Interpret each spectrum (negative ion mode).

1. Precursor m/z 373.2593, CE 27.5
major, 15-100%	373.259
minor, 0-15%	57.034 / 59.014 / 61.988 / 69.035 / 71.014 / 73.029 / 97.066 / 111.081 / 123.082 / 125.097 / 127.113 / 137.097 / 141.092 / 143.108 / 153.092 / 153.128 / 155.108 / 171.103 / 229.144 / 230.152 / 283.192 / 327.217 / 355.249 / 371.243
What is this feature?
Likely formula C20H38O6 ([M-H]-, ion C20H37O6-).
Peak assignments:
- 57.034 C3H5O-
- 59.014 C2H3O2-
- 69.035 C4H5O-
- 71.014 C3H3O2-
- 73.029 C3H5O2-
- 97.066 C6H9O-
- 111.081 C7H11O-
- 123.082 C8H11O-
- 125.097 C8H13O-
- 127.113 C8H15O-
- 137.097 C9H13O-
- 141.092 C8H13O2-
- 143.108 C8H15O2-
- 153.092 C9H13O2-
- 153.128 C10H17O-
- 155.108 C9H15O2-
- 171.103 C9H15O3-
- 283.192 C16H27O4- loss of C4H10O2
- 373.259 C20H37O6- (precursor)

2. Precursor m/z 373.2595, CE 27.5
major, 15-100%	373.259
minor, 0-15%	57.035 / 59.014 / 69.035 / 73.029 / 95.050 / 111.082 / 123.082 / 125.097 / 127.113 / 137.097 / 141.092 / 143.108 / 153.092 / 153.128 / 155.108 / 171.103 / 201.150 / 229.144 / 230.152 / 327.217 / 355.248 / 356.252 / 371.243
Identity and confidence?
Likely formula C20H38O6 ([M-H]-, ion C20H37O6-).
Peak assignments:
- 57.035 C3H5O-
- 59.014 C2H3O2-
- 69.035 C4H5O-
- 73.029 C3H5O2-
- 95.050 C6H7O-
- 111.082 C7H11O-
- 123.082 C8H11O-
- 125.097 C8H13O-
- 127.113 C8H15O-
- 137.097 C9H13O-
- 141.092 C8H13O2-
- 143.108 C8H15O2-
- 153.092 C9H13O2-
- 153.128 C10H17O-
- 155.108 C9H15O2-
- 171.103 C9H15O3-
- 201.150 C11H21O3- loss of C9H16O3
- 373.259 C20H37O6- (precursor)

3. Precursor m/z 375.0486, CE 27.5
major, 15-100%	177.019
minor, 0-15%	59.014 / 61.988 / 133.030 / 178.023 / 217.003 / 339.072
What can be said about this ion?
Ion formula C15H16ClO9-; adduct and structure open.
Peak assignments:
- 59.014 C2H3O2-
- 133.030 C8H5O2-
- 177.019 C9H5O4- loss of C6H11ClO5

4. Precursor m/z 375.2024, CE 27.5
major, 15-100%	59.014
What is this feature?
Ion formula C18H31O8-; adduct and structure open.
Peak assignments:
- 59.014 C2H3O2-

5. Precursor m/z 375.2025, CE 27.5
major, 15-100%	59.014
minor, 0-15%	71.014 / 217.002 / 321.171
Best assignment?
Ion formula C18H31O8-; adduct and structure open.
Peak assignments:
- 59.014 C2H3O2-
- 71.014 C3H3O2-
- 321.171 C18H25O5- loss of 3 H2O

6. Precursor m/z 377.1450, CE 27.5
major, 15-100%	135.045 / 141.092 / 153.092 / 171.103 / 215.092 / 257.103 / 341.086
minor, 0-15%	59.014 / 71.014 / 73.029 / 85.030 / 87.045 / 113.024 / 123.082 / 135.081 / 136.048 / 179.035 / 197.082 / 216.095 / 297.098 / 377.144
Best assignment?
Likely formula C16H26O10 ([M-H]-, ion C16H25O10-).
Peak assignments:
- 59.014 C2H3O2-
- 71.014 C3H3O2-
- 73.029 C3H5O2-
- 85.030 C4H5O2-
- 87.045 C4H7O2-
- 113.024 C5H5O3-
- 123.082 C8H11O-
- 135.045 C8H7O2-
- 135.081 C9H11O-
- 141.092 C8H13O2-
- 153.092 C9H13O2-
- 171.103 C9H15O3-
- 179.035 C9H7O4- loss of C7H18O6
- 197.082 C10H13O4- loss of C6H12O6
- 215.092 C10H15O5- loss of C6H10O5
- 377.144 C16H25O10- (precursor)

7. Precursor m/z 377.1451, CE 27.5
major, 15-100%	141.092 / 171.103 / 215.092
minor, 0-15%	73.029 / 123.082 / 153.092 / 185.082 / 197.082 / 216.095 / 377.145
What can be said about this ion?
Likely formula C16H26O10 ([M-H]-, ion C16H25O10-).
Peak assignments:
- 73.029 C3H5O2-
- 123.082 C8H11O-
- 141.092 C8H13O2-
- 153.092 C9H13O2-
- 171.103 C9H15O3-
- 185.082 C9H13O4- loss of C7H12O6
- 197.082 C10H13O4- loss of C6H12O6
- 215.092 C10H15O5- loss of C6H10O5
- 377.145 C16H25O10- (precursor)

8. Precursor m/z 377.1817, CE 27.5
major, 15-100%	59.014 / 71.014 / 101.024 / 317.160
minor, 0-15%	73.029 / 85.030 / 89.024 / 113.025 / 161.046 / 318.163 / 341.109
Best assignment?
Ion formula C17H29O9-; adduct and structure open.
Peak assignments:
- 59.014 C2H3O2-
- 71.014 C3H3O2-
- 73.029 C3H5O2-
- 85.030 C4H5O2-
- 89.024 C3H5O3-
- 101.024 C4H5O3-
- 113.025 C5H5O3-
- 161.046 C6H9O5-

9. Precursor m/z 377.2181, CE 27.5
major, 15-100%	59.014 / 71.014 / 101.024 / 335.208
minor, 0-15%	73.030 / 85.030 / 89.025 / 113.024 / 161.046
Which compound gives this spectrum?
Ion formula C18H33O8-; adduct and structure open. Likely class: Fatty Acyls.
Peak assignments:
- 59.014 C2H3O2-
- 71.014 C3H3O2-
- 73.030 C3H5O2-
- 85.030 C4H5O2-
- 89.025 C3H5O3-
- 101.024 C4H5O3-
- 113.024 C5H5O3-
- 161.046 C6H9O5-
- 335.208 C16H31O7- loss of C2H2O

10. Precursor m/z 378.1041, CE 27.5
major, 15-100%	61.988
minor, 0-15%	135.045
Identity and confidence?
Level 4: C14H20NO11-.
Peak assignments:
- 135.045 C8H7O2-

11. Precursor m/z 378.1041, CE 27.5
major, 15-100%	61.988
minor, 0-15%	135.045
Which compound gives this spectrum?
Level 4: C14H20NO11-.
Peak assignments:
- 135.045 C8H7O2-

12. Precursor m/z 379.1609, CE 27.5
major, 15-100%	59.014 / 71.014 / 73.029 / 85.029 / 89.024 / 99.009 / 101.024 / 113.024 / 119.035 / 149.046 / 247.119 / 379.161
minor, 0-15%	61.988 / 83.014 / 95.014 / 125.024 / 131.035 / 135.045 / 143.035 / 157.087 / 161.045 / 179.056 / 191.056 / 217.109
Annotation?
Ion formula C16H27O10-; adduct and structure open. Likely class: Fatty Acyls.
Peak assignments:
- 59.014 C2H3O2-
- 71.014 C3H3O2-
- 73.029 C3H5O2-
- 83.014 C4H3O2-
- 85.029 C4H5O2-
- 89.024 C3H5O3-
- 95.014 C5H3O2-
- 99.009 C4H3O3-
- 101.024 C4H5O3-
- 113.024 C5H5O3-
- 119.035 C4H7O4-
- 125.024 C6H5O3-
- 131.035 C5H7O4-
- 135.045 C8H7O2-
- 143.035 C6H7O4-
- 149.046 C5H9O5-
- 157.087 C8H13O3-
- 161.045 C6H9O5-
- 179.056 C6H11O6-
- 191.056 C7H11O6- loss of C9H16O4
- 217.109 C10H17O5- loss of C6H10O5
- 247.119 C11H19O6- loss of C5H8O4
- 379.161 C16H27O10- (precursor)

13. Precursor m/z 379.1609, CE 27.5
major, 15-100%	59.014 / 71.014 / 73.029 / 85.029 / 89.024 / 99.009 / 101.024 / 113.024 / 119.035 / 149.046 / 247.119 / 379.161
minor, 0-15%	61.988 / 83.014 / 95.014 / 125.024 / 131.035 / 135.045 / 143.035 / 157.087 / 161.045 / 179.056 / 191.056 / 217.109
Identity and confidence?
Ion formula C16H27O10-; adduct and structure open. Likely class: Fatty Acyls.
Peak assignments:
- 59.014 C2H3O2-
- 71.014 C3H3O2-
- 73.029 C3H5O2-
- 83.014 C4H3O2-
- 85.029 C4H5O2-
- 89.024 C3H5O3-
- 95.014 C5H3O2-
- 99.009 C4H3O3-
- 101.024 C4H5O3-
- 113.024 C5H5O3-
- 119.035 C4H7O4-
- 125.024 C6H5O3-
- 131.035 C5H7O4-
- 135.045 C8H7O2-
- 143.035 C6H7O4-
- 149.046 C5H9O5-
- 157.087 C8H13O3-
- 161.045 C6H9O5-
- 179.056 C6H11O6-
- 191.056 C7H11O6- loss of C9H16O4
- 217.109 C10H17O5- loss of C6H10O5
- 247.119 C11H19O6- loss of C5H8O4
- 379.161 C16H27O10- (precursor)

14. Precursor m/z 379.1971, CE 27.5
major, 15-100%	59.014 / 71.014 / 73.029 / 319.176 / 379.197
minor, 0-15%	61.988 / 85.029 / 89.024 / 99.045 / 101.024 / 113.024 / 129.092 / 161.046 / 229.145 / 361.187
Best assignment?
Ion formula C17H31O9-; adduct and structure open.
Peak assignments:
- 59.014 C2H3O2-
- 71.014 C3H3O2-
- 73.029 C3H5O2-
- 85.029 C4H5O2-
- 89.024 C3H5O3-
- 99.045 C5H7O2-
- 101.024 C4H5O3-
- 113.024 C5H5O3-
- 129.092 C7H13O2-
- 161.046 C6H9O5-
- 229.145 C12H21O4- loss of C5H10O5
- 361.187 C17H29O8- loss of H2O
- 379.197 C17H31O9- (precursor)

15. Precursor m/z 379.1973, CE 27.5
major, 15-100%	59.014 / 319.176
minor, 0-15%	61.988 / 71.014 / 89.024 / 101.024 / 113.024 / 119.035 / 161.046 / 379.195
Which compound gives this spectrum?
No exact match. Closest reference: 2-(hydroxymethyl)-6-[[(1R,4S)-2,2,4-trimethyl-3-oxabicyclo[2.2.2]octan-5-yl]oxy]oxane-3,4,5-triol, CC1(C)OC2(C)CCC1CC2OC1OC(CO)C(O)C(O)C1O ([M+CH3COO]- 391.1974), shifted by -12.0000 (-C). Likely C15H28O7, observed as [M+CH3COO]-. The link is tentative.
Peak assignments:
- 59.014 C2H3O2-
- 71.014 C3H3O2-
- 89.024 C3H5O3-
- 101.024 C4H5O3-
- 113.024 C5H5O3-
- 161.046 C6H9O5-
- 379.195 C17H31O9- (precursor)

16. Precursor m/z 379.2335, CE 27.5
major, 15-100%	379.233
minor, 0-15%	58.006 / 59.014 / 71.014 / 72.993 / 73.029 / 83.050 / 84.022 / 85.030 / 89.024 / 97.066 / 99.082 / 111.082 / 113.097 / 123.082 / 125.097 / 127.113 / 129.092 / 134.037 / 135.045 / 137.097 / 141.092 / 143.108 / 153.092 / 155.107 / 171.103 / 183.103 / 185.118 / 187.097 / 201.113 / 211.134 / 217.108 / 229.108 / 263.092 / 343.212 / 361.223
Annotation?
Ion formula C18H35O8-; adduct and structure open.
Peak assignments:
- 59.014 C2H3O2-
- 71.014 C3H3O2-
- 72.993 C2HO3-
- 73.029 C3H5O2-
- 83.050 C5H7O-
- 85.030 C4H5O2-
- 89.024 C3H5O3-
- 97.066 C6H9O-
- 99.082 C6H11O-
- 111.082 C7H11O-
- 113.097 C7H13O-
- 123.082 C8H11O-
- 125.097 C8H13O-
- 127.113 C8H15O-
- 129.092 C7H13O2-
- 134.037 C8H6O2-•
- 135.045 C8H7O2-
- 137.097 C9H13O-
- 141.092 C8H13O2-
- 143.108 C8H15O2-
- 153.092 C9H13O2-
- 155.107 C9H15O2-
- 171.103 C9H15O3-
- 183.103 C10H15O3- loss of C8H20O5
- 185.118 C10H17O3- loss of C8H18O5
- 187.097 C9H15O4- loss of C9H20O4
- 201.113 C10H17O4- loss of C8H18O4
- 217.108 C10H17O5- loss of C8H18O3
- 361.223 C18H33O7- loss of H2O
- 379.233 C18H35O8- (precursor)

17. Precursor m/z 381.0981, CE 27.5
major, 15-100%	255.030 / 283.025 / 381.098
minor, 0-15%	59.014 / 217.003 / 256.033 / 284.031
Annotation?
Likely formula C21H18O7 ([M-H]-, ion C21H17O7-). Likely class: Flavonoids.
Peak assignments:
- 59.014 C2H3O2-
- 381.098 C21H17O7- (precursor)
Possible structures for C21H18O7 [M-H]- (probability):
- 0.07 CC=C(C)C(=O)Oc1c(O)cc(O)c2c(=O)c(OC)c(-c3ccccc3)oc12
- 0.03 CC=C(C)C(=O)Oc1c(-c2ccc(OC)cc2)oc2cc(O)cc(O)c2c1=O (in silico)
- 0.90 not listed

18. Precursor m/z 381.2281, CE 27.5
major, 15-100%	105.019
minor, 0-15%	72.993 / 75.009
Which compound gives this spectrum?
Likely formula C21H34O6 ([M-H]-, ion C21H33O6-).
Peak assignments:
- 72.993 C2HO3-
- 75.009 C2H3O3-
- 105.019 C3H5O4-

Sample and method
Source given for the study: Boehmeria nivea
Instrument: Q Exactive
Title: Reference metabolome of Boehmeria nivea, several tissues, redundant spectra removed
